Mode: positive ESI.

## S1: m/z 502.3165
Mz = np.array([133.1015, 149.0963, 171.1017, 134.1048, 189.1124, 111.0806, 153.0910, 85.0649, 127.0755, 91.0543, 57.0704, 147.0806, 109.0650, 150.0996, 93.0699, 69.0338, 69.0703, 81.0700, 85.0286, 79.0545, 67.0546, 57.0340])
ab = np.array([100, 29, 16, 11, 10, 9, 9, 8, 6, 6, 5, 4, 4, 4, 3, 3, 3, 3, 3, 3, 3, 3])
ann = ["C10H13+", "C10H13O+", "C9H15O3+", "", "C9H17O4+", "", "C9H13O2+", "C5H9O+", "", "C7H7+", "", "C10H11O+", "C7H9O+", "", "", "", "", "", "", "C6H7+", "", ""]
ID: [M+NH4]+ of C29H40O6; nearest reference CCCc1ccc(C2OC(C(O)CO)C3OC(c4ccc(CCC)cc4)OC(CCC)C3O2)cc1, or a close isomer. Class: Benzenoids / Benzene and substituted derivatives. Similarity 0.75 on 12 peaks. RT 6.3 min.

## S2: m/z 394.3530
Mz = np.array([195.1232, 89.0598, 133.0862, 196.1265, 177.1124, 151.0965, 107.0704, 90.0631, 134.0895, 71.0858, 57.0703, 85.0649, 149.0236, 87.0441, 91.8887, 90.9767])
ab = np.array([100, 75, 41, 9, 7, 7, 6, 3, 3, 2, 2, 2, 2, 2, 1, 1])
ann = ["C8H19O5+", "", "", "", "", "C6H15O4+", "C4H11O3+", "", "", "", "", "", "", "", "", ""]
ID: Likely formula C21H44O5 ([M+NH4]+, ion C21H48NO5+). Class: Organooxygen compounds. (p = 0.98). RT 6.3 min.
Structure candidates for C21H44O5 [M+NH4]+, most likely first: 0.13 2-[2-[2-(2-tridecoxyethoxy)ethoxy]ethoxy]ethanol, CCCCCCCCCCCCCOCCOCCOCCOCCO; 0.06 2-[2-[2-(2-tridecan-7-yloxyethoxy)ethoxy]ethoxy]ethanol, CCCCCCC(CCCCCC)OCCOCCOCCOCCO; 0.04 CCCCCCCCCCCC(C)OCCOCCOCCOCCO (in silico); 0.77 not listed

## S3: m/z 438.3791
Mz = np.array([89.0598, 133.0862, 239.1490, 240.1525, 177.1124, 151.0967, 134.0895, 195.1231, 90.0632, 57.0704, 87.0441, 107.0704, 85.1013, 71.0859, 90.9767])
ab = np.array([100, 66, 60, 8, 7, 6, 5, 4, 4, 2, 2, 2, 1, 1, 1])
ann = ["", "", "C10H23O6+", "", "", "C6H15O4+", "", "C8H19O5+", "", "", "", "", "", "", ""]
ID: Likely formula C23H48O6 ([M+NH4]+, ion C23H52NO6+). (p = 0.90). RT 6.3 min.
Structure candidates for C23H48O6 [M+NH4]+, most likely first: 0.13 2-[2-[2-[2-(2-tridecoxyethoxy)ethoxy]ethoxy]ethoxy]ethanol, CCCCCCCCCCCCCOCCOCCOCCOCCOCCO; 0.08 CCCCCCCCCCCC(C)OCCOCCOCCOCCOCCO (in silico); 0.03 CCCCCCCC(CCCCC)OCCOCCOCCOCCOCCO; 0.76 not listed

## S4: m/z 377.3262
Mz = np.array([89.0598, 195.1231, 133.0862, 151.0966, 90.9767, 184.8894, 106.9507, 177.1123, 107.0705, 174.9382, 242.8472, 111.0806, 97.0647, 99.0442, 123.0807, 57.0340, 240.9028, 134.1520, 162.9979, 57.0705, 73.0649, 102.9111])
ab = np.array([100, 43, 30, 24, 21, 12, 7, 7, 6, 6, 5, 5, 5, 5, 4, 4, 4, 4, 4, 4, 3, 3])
ann = ["", "C8H19O5+", "", "C6H15O4+", "", "", "", "", "C4H11O3+", "", "", "C7H11O+", "C6H9O+", "C5H7O2+", "C8H11O+", "C3H5O+", "", "", "", "", "", ""]
ID: Likely formula C21H44O5 ([M+H]+, ion C21H45O5+). Class: Organooxygen compounds. (p = 0.96). RT 6.3 min.
Structure candidates for C21H44O5 [M+H]+, most likely first: 0.46 2-[2-[2-(2-tridecoxyethoxy)ethoxy]ethoxy]ethanol, CCCCCCCCCCCCCOCCOCCOCCOCCO; 0.03 2-[2-[2-[2-(11-methyldodecoxy)ethoxy]ethoxy]ethoxy]ethanol, CC(C)CCCCCCCCCCOCCOCCOCCOCCO; 0.51 not listed

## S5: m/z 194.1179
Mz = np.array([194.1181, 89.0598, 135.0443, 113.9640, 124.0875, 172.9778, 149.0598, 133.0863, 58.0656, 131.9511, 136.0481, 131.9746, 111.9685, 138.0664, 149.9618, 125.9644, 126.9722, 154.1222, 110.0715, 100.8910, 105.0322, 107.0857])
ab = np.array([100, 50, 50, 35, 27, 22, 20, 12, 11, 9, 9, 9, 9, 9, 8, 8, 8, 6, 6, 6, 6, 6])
ann = ["C11H16NO2+ (precursor)", "", "C8H7O2+ (C3H9N lost)", "", "", "", "C9H9O2+ (C2H7N lost)", "", "C3H8N+", "", "", "", "", "", "", "", "", "", "", "", "", "C8H11+ (C3H5NO2 lost)"]
ID: Likely formula C11H15NO2 ([M+H]+, ion C11H16NO2+). (p = 0.91). RT 6.4 min.

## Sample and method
Sample: blank or medium control
